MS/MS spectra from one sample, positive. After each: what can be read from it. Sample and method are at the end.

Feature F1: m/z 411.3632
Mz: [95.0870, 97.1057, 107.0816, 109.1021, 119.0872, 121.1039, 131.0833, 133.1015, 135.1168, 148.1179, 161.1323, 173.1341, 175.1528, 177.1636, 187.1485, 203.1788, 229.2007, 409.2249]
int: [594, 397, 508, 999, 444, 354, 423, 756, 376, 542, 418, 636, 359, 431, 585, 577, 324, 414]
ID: Ion formula C29H47O+; adduct and structure open. It comes off at 8.7 min.
Peak assignments: 95.0870 C7H11+; 109.1021 C8H13+; 119.0872 C9H11+; 133.1015 C10H13+; 135.1168 C10H15+; 161.1323 C12H17+; 173.1341 C13H17+; 177.1636 C13H21+; 187.1485 C14H19+; 203.1788 C15H23+

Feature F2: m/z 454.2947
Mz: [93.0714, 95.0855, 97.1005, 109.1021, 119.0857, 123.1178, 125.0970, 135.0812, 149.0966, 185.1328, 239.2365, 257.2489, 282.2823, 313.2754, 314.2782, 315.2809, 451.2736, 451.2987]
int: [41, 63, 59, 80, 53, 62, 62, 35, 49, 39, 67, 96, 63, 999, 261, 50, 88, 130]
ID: Ion formula C21H45NO7P+; adduct and structure open. It comes off at 6.9 min.
Peak assignments: 93.0714 C7H9+; 95.0855 C7H11+; 97.1005 C7H13+; 109.1021 C8H13+; 119.0857 C9H11+; 123.1178 C9H15+; 125.0970 C8H13O+; 149.0966 C10H13O+; 239.2365 C16H31O+; 257.2489 C16H33O2+ loss of C5H12NO5P; 282.2823 C18H36NO+ loss of C3H9O6P; 313.2754 C19H37O3+ loss of C2H8NO4P

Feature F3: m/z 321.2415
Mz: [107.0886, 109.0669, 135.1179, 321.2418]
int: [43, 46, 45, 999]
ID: Ion formula C18H34NaO3+; adduct and structure open. Another ion of the same compound would help confirm this. It comes off at 7.9 min.
Peak assignments: 109.0669 C7H9O+; 135.1179 C10H15+ loss of C8H19NaO3; 321.2418 C18H34NaO3+ (precursor)

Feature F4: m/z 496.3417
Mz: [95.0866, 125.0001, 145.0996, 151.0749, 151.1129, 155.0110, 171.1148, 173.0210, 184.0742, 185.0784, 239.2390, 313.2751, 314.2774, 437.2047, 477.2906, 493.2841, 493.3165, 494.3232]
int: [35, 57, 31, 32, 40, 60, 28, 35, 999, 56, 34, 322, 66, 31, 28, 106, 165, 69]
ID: Ion formula C24H51NO7P+; adduct and structure open. It comes off at 6.9 min.
Peak assignments: 125.0001 C2H6O4P+; 155.0110 C3H8O5P+; 313.2751 C19H37O3+ loss of C5H14NO4P

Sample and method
Species: Homo sapiens
Acquired on: maXis
Preparation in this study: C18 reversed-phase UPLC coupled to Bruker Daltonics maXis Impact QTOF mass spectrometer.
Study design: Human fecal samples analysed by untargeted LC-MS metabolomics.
Material: feces
Method: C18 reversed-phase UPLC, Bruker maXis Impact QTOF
Study: ONR - Human- QTOF
